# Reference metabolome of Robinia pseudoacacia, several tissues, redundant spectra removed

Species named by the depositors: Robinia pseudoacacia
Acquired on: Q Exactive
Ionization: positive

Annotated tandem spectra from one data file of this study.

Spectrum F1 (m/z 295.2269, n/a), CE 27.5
277.2165 100 C18H29O2+
81.0706 69 C6H9+
67.0551 68 C5H7+
295.2272 64 precursor
93.0705 55 C7H9+
55.0552 52 C4H7+
95.0862 49 C7H11+
79.0549 46 C6H7+
111.0810 41 C7H11O+
91.0549 40 C7H7+
83.0862 37 C6H11+
133.1014 32 C10H13+
69.0708 29 C5H9+
105.0704 29 C8H9+
55.0188 28 C3H3O+
107.0860 28 C8H11+
151.1121 26 C10H15O+
121.1016 25 C9H13+
119.0859 21 C9H11+
109.1015 21 C8H13+
99.0810 21 C6H11O+
71.0863 21 C5H11+
135.1171 20 C10H15+
83.0499 19 C5H7O+
149.1324 18 C11H17+
97.0657 17 C6H9O+
97.1018 16 C7H13+
125.0963 15 C8H13O+
161.1328 14 C12H17+
147.1170 14 C11H15+
165.1278 14 C11H17O+
189.1125 12
57.0708 12 C4H9+
95.0497 12 C6H7O+
259.2058 11 C18H27O+
117.0700 10 C9H9+
Assignment: Ion formula C18H31O3+; adduct and structure open.

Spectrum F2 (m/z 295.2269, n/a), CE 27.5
179.1432 100 C12H19O+
277.2163 63 C18H29O2+
93.0705 57 C7H9+
81.0706 53 C6H9+
67.0551 50 C5H7+
71.0863 43 C5H11+
79.0549 42 C6H7+
95.0861 39 C7H11+
99.0810 37 C6H11O+
135.1171 37 C10H15+
107.0860 33 C8H11+
121.1015 29 C9H13+
91.0548 24 C7H7+
55.0552 19 C4H7+
109.1016 18 C8H13+
105.0703 17 C8H9+
69.0708 16 C5H9+
151.1115 15 C10H15O+
119.0860 14 C9H11+
133.1013 14 C10H13+
161.1325 12 C12H17+
149.1327 12 C11H17+
83.0500 12 C5H7O+
83.0861 11 C6H11+
97.0656 10 C6H9O+
81.0342 8 C5H5O+
163.1117 7 C11H15O+
95.0496 7 C6H7O+
259.2054 6 C18H27O+
235.1692 6 C15H23O2+
147.1167 6 C11H15+
141.0911 6 C8H13O2+
97.1017 6 C7H13+
145.1014 5 C11H13+
159.1171 5 C12H15+
295.2265 5 precursor
Assignment: Likely formula C18H30O3 ([M+H]+, ion C18H31O3+).

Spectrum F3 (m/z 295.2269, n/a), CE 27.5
81.0706 100 C6H9+
277.2165 92 C18H29O2+
67.0551 76 C5H7+
95.0862 73 C7H11+
93.0705 71 C7H9+
79.0550 60 C6H7+
107.0860 48 C8H11+
55.0551 44 C4H7+
91.0548 42 C7H7+
121.1016 36 C9H13+
295.2269 34 precursor
135.1170 33 C10H15+
83.0862 32 C6H11+
111.0808 32 C7H11O+
105.0704 31 C8H9+
133.1014 29 C10H13+
71.0864 28 C5H11+
69.0707 27 C5H9+
55.0188 26 C3H3O+
149.1328 25 C11H17+
99.0811 24 C6H11O+
151.1119 22 C10H15O+
109.1017 21 C8H13+
57.0344 20 C3H5O+
159.1172 18 C12H15+
97.1019 18 C7H13+
119.0860 17 C9H11+
125.0960 15 C8H13O+
259.2053 15 C18H27O+
147.1171 14 C11H15+
165.1273 14 C11H17O+
97.0653 13 C6H9O+
145.1012 13 C11H13+
195.1382 12 C12H19O2+
187.1484 12
123.0807 12 C8H11O+
Assignment: Ion formula C18H31O3+; adduct and structure open.

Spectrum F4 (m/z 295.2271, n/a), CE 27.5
277.2165 100 C18H29O2+
81.0707 83 C6H9+
67.0551 73 C5H7+
295.2278 59 precursor
93.0706 58 C7H9+
55.0552 57 C4H7+
79.0550 50 C6H7+
95.0862 45 C7H11+
91.0548 43 C7H7+
83.0863 41 C6H11+
111.0810 38 C7H11O+
107.0861 36 C8H11+
133.1015 33 C10H13+
69.0708 32 C5H9+
99.0811 31 C6H11O+
55.0188 31 C3H3O+
71.0865 30 C5H11+
105.0704 27 C8H9+
151.1120 23 C10H15O+
109.1018 23 C8H13+
121.1017 23 C9H13+
135.1170 19 C10H15+
83.0500 18 C5H7O+
119.0859 18 C9H11+
125.0966 18 C8H13O+
97.1019 17 C7H13+
95.0497 17 C6H7O+
161.1327 16 C12H17+
149.1327 15 C11H17+
147.1172 15 C11H15+
259.2064 13 C18H27O+
165.1280 12 C11H17O+
81.0342 12 C5H5O+
189.1122 11
97.0654 11 C6H9O+
159.1173 11 C12H15+
Assignment: Ion formula C18H31O3+; adduct and structure open.

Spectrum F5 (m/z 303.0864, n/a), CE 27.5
123.0444 100 C7H7O2+
303.0858 66 precursor
285.0759 52 C16H13O5+
137.0598 47 C8H9O2+
167.0705 45 C9H11O3+
151.0391 37 C8H7O3+
179.0340 33 C9H7O4+
149.0599 22 C9H9O2+
107.0496 20 C7H7O+
133.0651 18 C9H9O+
177.0548 18 C10H9O3+
105.0704 17 C8H9+
121.0650 15 C8H9O+
161.0600 15 C10H9O2+
79.0549 13 C6H7+
127.0393 12 C6H7O3+
153.0549 11 C8H9O3+
100.1126 11
95.0498 9 C6H7O+
153.0186 9 C7H5O4+
81.0706 8 C6H9+
229.0865 7 C14H13O3+
55.0551 6 C4H7+
67.0550 6 C5H7+
242.0575 6
125.0601 5 C7H9O2+
91.0548 5 C7H7+
93.0705 5 C7H9+
215.0702 5 C13H11O3+
270.0529 5
275.0902 4
95.0861 4
Assignment: Likely formula C16H14O6 ([M+H]+, ion C16H15O6+).
Candidates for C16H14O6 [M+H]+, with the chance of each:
  ferreirin, COc1ccc(C2COc3cc(O)cc(O)c3C2=O)c(O)c1 0.14
  other 0.86

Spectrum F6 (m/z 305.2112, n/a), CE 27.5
95.0497 100 C6H7O+
67.0551 59 C5H7+
273.1850 44 C18H25O2+
135.0806 31 C9H11O+
109.0652 27 C7H9O+
305.2118 26 precursor
79.0549 25 C6H7+
81.0706 23 C6H9+
91.0548 23 C7H7+
93.0705 23 C7H9+
105.0704 18 C8H9+
131.0857 16 C10H11+
107.0860 16 C8H11+
95.0861 12 C7H11+
55.0551 11 C4H7+
107.0496 11 C7H7O+
55.0187 10 C3H3O+
145.1012 9 C11H13+
143.0858 9 C11H11+
117.0702 8 C9H9+
147.0805 8 C10H11O+
69.0707 8 C5H9+
57.0344 8 C3H5O+
121.0652 7 C8H9O+
97.0654 7 C6H9O+
119.0860 7 C9H11+
217.1591 7 C15H21O+
149.0962 6 C10H13O+
135.1169 6 C10H15+
133.1013 5 C10H13+
121.1014 5 C9H13+
159.1168 5 C12H15+
65.0395 5 C5H5+
129.0701 5 C10H9+
133.0650 5 C9H9O+
161.0962 5 C11H13O+
Assignment: Ion formula C19H29O3+; adduct and structure open.

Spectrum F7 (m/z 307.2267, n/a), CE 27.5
275.2010 100 C18H27O2+
81.0706 78 C6H9+
307.2275 60 precursor
67.0551 58 C5H7+
93.0704 56 C7H9+
105.0704 54 C8H9+
95.0861 47 C7H11+
91.0549 47 C7H7+
79.0551 43 C6H7+
97.0655 41 C6H9O+
69.0707 40 C5H9+
119.0860 30 C9H11+
133.1013 29 C10H13+
55.0552 28 C4H7+
107.0860 28 C8H11+
107.0497 26 C7H7O+
131.0858 25 C10H11+
159.1171 23 C12H15+
55.0187 23 C3H3O+
81.0343 22 C5H5O+
147.1174 20 C11H15+
177.1276 19 C12H17O+
135.1170 19 C10H15+
109.1017 18 C8H13+
145.1010 18 C11H13+
149.0965 17 C10H13O+
117.0698 16 C9H9+
121.1014 15 C9H13+
95.0496 14 C6H7O+
149.1326 13 C11H17+
83.0862 13 C6H11+
179.1436 13 C12H19O+
53.0394 12 C4H5+
83.0497 11 C5H7O+
257.1909 11 C18H25O+
137.0601 10 C8H9O2+
Assignment: Ion formula C19H31O3+; adduct and structure open.
Candidates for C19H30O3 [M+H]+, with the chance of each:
  CCC=CCC1C(=O)C=CC1CCCCCCCC(=O)OC 0.10
  other 0.90

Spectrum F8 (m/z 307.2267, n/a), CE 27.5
275.2008 100 C18H27O2+
81.0706 67 C6H9+
107.0860 65 C8H11+
79.0550 50 C6H7+
67.0551 49 C5H7+
93.0705 45 C7H9+
55.0551 40 C4H7+
91.0549 40 C7H7+
105.0704 38 C8H9+
307.2269 35 precursor
95.0861 30 C7H11+
97.0654 30 C6H9O+
83.0862 29 C6H11+
119.0859 28 C9H11+
133.1013 24 C10H13+
149.0962 22 C10H13O+
109.0652 22 C7H9O+
69.0707 22 C5H9+
55.0187 21 C3H3O+
107.0496 21 C7H7O+
145.1014 21 C11H13+
125.0963 20 C8H13O+
121.1016 20 C9H13+
95.0497 19 C6H7O+
289.1801 19
131.0856 18 C10H11+
139.0392 18 C7H7O3+
109.1016 18 C8H13+
97.1017 17 C7H13+
257.1906 15 C18H25O+
117.0701 15 C9H9+
147.1171 15 C11H15+
83.0499 15 C5H7O+
135.0806 15 C9H11O+
163.1120 14 C11H15O+
135.1169 13 C10H15+
Assignment: Ion formula C19H31O3+; adduct and structure open.

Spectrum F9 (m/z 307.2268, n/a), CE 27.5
275.2009 100 C18H27O2+
97.0654 53 C6H9O+
81.0706 46 C6H9+
67.0551 38 C5H7+
105.0704 35 C8H9+
55.0188 34 C3H3O+
79.0550 34 C6H7+
93.0705 31 C7H9+
95.0861 31 C7H11+
133.1014 27 C10H13+
307.2273 26 precursor
107.0860 26 C8H11+
91.0549 26 C7H7+
119.0860 25 C9H11+
149.0964 21 C10H13O+
69.0708 21 C5H9+
121.1015 20 C9H13+
145.1014 18 C11H13+
131.0858 17 C10H11+
147.1171 16 C11H15+
159.1171 15 C12H15+
257.1900 15 C18H25O+
289.2160 15 C19H29O2+
55.0551 14 C4H7+
163.1121 13 C11H15O+
95.0498 13 C6H7O+
135.1169 11 C10H15+
109.1016 11 C8H13+
117.0701 11 C9H9+
247.2054 10 C17H27O+
173.1328 10 C13H17+
107.0496 9 C7H7O+
109.0650 9 C7H9O+
83.0862 9 C6H11+
137.0963 9 C9H13O+
239.1801 8 C18H23+
Assignment: Ion formula C19H31O3+; adduct and structure open.
Candidates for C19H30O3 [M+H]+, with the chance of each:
  CCC=CCC1C(=O)C=CC1CCCCCCCC(=O)OC 0.10
  other 0.90

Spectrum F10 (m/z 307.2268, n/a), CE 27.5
91.0549 100 C7H7+
81.0706 83 C6H9+
79.0550 80 C6H7+
93.0705 74 C7H9+
119.0858 69 C9H11+
105.0704 68 C8H9+
275.2008 68 C18H27O2+
131.0858 59 C10H11+
67.0551 58 C5H7+
107.0861 56 C8H11+
133.1014 55 C10H13+
289.2160 54 C19H29O2+
95.0862 52 C7H11+
59.0501 52 C3H7O+
121.1017 47 C9H13+
145.1013 38 C11H13+
97.0654 35 C6H9O+
289.1799 34
69.0708 33 C5H9+
55.0552 28 C4H7+
147.1172 27 C11H15+
139.0391 27 C7H7O3+
307.2267 27 precursor
257.1901 25 C18H25O+
117.0702 23 C9H9+
109.1017 23 C8H13+
97.1016 20 C7H13+
149.0963 19 C10H13O+
159.1171 19 C12H15+
171.1176 19
83.0861 18 C6H11+
239.1796 18 C18H23+
95.0500 17 C6H7O+
157.1013 16 C12H13+
135.1174 16 C10H15+
71.0498 15 C4H7O+
Assignment: Ion formula C19H31O3+; adduct and structure open.

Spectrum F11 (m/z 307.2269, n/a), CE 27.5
275.2009 100 C18H27O2+
107.0860 66 C8H11+
307.2271 44 precursor
81.0706 39 C6H9+
97.0654 38 C6H9O+
79.0550 35 C6H7+
93.0705 34 C7H9+
105.0704 33 C8H9+
91.0549 31 C7H7+
67.0551 29 C5H7+
119.0860 24 C9H11+
55.0552 23 C4H7+
125.0964 22 C8H13O+
69.0707 22 C5H9+
95.0861 21 C7H11+
149.0961 20 C10H13O+
133.1014 19 C10H13+
55.0188 19 C3H3O+
289.2164 19 C19H29O2+
257.1903 18 C18H25O+
203.1280 17
145.1014 17 C11H13+
147.1171 17 C11H15+
159.1168 16 C12H15+
109.0652 16 C7H9O+
165.1277 16 C11H17O+
131.0858 16 C10H11+
97.1019 15 C7H13+
121.1018 12 C9H13+
83.0863 12 C6H11+
109.1017 10 C8H13+
173.1331 10 C13H17+
107.0497 9 C7H7O+
95.0497 9 C6H7O+
163.1118 8 C11H15O+
135.1168 8 C10H15+
Assignment: Ion formula C19H31O3+; adduct and structure open.

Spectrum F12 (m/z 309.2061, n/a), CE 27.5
113.0601 100 C6H9O2+
291.1954 45 C18H27O3+
95.0497 40 C6H7O+
109.0652 38 C7H9O+
57.0344 31 C3H5O+
135.0806 31 C9H11O+
85.0655 30 C5H9O+
67.0551 25 C5H7+
273.1851 18 C18H25O2+
79.0549 10 C6H7+
91.0549 10 C7H7+
93.0706 10 C7H9+
81.0705 9 C6H9+
217.1584 8 C15H21O+
131.0856 8 C10H11+
107.0860 8 C8H11+
105.0704 6 C8H9+
55.0552 5 C4H7+
145.1015 5 C11H13+
95.0860 5 C7H11+
117.0701 4 C9H9+
161.0962 4 C11H13O+
Assignment: Ion formula C18H29O4+; adduct and structure open.

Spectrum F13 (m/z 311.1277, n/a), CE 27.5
311.1277 100 precursor
137.0598 96 C8H9O2+
251.1068 90 C17H15O2+
279.1017 81 C18H15O3+
219.0805 58 C16H11O+
191.0856 48 C15H11+
187.0756 28 C12H11O2+
247.0756 28 C17H11O2+
190.0778 21 C15H10+•
236.0836 14 C16H12O2+•
296.1044 14 C18H16O4+•
161.0599 12 C10H9O2+
218.0726 12 C16H10O+•
281.0812 11 C17H13O4+
122.0366 10 C7H6O2+•
264.0783 9
155.0494 8 C11H7O+
235.0756 8 C16H11O2+
159.0808 8 C11H11O+
105.0704 7 C8H9+
253.0863 7 C16H13O3+
208.0884 7
220.0882 7
189.0703 6 C15H9+
91.0549 6 C7H7+
149.0599 5 C9H9O2+
133.0651 5 C9H9O+
207.0803 5 C15H11O+
280.1094 5
109.0654 5 C7H9O+
129.0700 5 C10H9+
265.0847 4
Assignment: Ion formula C19H19O4+; adduct and structure open.

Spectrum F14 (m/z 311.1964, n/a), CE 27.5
311.1968 100 precursor
95.0861 90 C7H11+
133.0609 72 C4H9N2O3+
67.0551 61 C5H7+
81.0706 54 C6H9+
267.1703 53 C14H23N2O3+
109.1016 46 C8H13+
93.0704 36 C7H9+
108.0813 31 C7H10N+
79.0549 28 C6H7+
87.0560 27 C3H7N2O+
119.0859 25 C9H11+
107.0861 24 C8H11+
179.1434 23 C12H19O+
219.1211 20
91.0547 19 C7H7+
151.1482 19 C11H19+
164.1439 19 C11H18N+
105.0703 18 C8H9+
135.1172 17 C10H15+
69.0708 16 C5H9+
293.1836 15
74.0244 14 C2H4NO2+
121.1015 14 C9H13+
161.1325 14 C12H17+
208.1325 14
55.0552 13 C4H7+
149.1326 13 C11H17+
237.1317 13
57.0344 10 C3H5O+
137.1319 10 C10H17+
137.0962 9 C9H13O+
150.1279 9 C10H16N+
275.2012 9
165.0781 9
95.0498 8 C6H7O+
Assignment: Ion formula C16H27N2O4+; adduct and structure open.

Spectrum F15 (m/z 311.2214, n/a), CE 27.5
275.2007 100 C18H27O2+
81.0706 84 C6H9+
209.1175 66 C12H17O3+
67.0551 50 C5H7+
237.1123 48
293.2096 41
95.0862 40 C7H11+
91.0549 39 C7H7+
93.0706 38 C7H9+
79.0550 35 C6H7+
119.0860 35 C9H11+
105.0704 34 C8H9+
133.1014 34 C10H13+
69.0706 30 C5H9+
55.0551 28 C4H7+
107.0861 28 C8H11+
109.1016 26 C8H13+
121.1015 21 C9H13+
57.0707 19 C4H9+
149.0964 17 C10H13O+
83.0862 16 C6H11+
145.1013 16 C11H13+
147.1170 16 C11H15+
109.0652 15 C7H9O+
131.0859 15 C10H11+
135.1171 14 C10H15+
163.1116 14 C11H15O+
255.1228 14
257.1905 14 C18H25O+
83.0498 13 C5H7O+
191.1068 12
123.0809 11 C8H11O+
159.1169 11 C12H15+
111.0443 11 C6H7O2+
55.0188 11 C3H3O+
153.0551 10 C8H9O3+
Assignment: Ion formula C18H31O4+; adduct and structure open.

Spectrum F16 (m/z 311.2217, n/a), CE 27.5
107.0860 100 C8H11+
275.2006 89 C18H27O2+
293.2111 85 C18H29O3+
81.0706 78 C6H9+
125.0963 78 C8H13O+
79.0549 56 C6H7+
55.0551 51 C4H7+
95.0861 51 C7H11+
67.0551 50 C5H7+
97.1017 44 C7H13+
97.0654 43 C6H9O+
83.0498 40 C5H7O+
93.0705 37 C7H9+
189.1123 33 C9H17O4+
105.0703 33 C8H9+
83.0862 31 C6H11+
55.0188 30 C3H3O+
91.0548 28 C7H7+
69.0707 27 C5H9+
121.1015 18 C9H13+
133.1014 18 C10H13+
223.1327 17 C13H19O3+
95.0496 17 C6H7O+
163.1119 17 C11H15O+
153.1276 16 C10H17O+
109.1013 16 C8H13+
119.0857 15 C9H11+
71.0499 14 C4H7O+
131.0854 14 C10H11+
135.1166 14 C10H15+
147.1173 13 C11H15+
113.0603 13 C6H9O2+
149.0968 12 C10H13O+
159.1168 11 C12H15+
125.0600 11 C7H9O2+
145.1014 11 C11H13+
Assignment: Ion formula C18H31O4+; adduct and structure open. Likely class: Fatty Acyls.

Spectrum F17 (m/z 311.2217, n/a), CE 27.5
293.2110 100 C18H29O3+
209.1173 11 C12H17O3+
55.0551 11 C4H7+
237.1122 10
71.0863 9 C5H11+
97.1017 8 C7H13+
81.0705 8 C6H9+
67.0550 7 C5H7+
275.2008 6 C18H27O2+
125.0964 5 C8H13O+
79.0549 5 C6H7+
83.0862 5 C6H11+
107.0860 4 C8H11+
69.0707 4 C5H9+
93.0705 4 C7H9+
121.0650 4 C8H9O+
Assignment: Likely formula C18H30O4 ([M+H]+, ion C18H31O4+).

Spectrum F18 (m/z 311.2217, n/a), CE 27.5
209.1175 100 C12H17O3+
237.1123 88
57.0708 29 C4H9+
133.1014 28 C10H13+
81.0706 27 C6H9+
255.1228 25
67.0551 21 C5H7+
109.1016 20 C8H13+
153.0548 19 C8H9O3+
111.0445 19 C6H7O2+
107.0860 16 C8H11+
151.1121 15 C10H15O+
293.2113 14 C18H29O3+
275.2007 14 C18H27O2+
191.1068 14
105.0703 14 C8H9+
93.0705 12 C7H9+
79.0550 11 C6H7+
83.0498 10 C5H7O+
91.0549 10 C7H7+
85.0291 9 C4H5O2+
195.1380 9 C12H19O2+
293.1750 9
125.0600 8 C7H9O2+
95.0860 8 C7H11+
181.1224 8 C11H17O2+
55.0186 7 C3H3O+
71.0500 6 C4H7O+
97.0654 6 C6H9O+
193.0498 6
163.1117 6 C11H15O+
119.0860 5 C9H11+
149.0963 5 C10H13O+
55.0550 5 C4H7+
109.0287 5 C6H5O2+
69.0706 4 C5H9+
Assignment: Ion formula C18H31O4+; adduct and structure open.
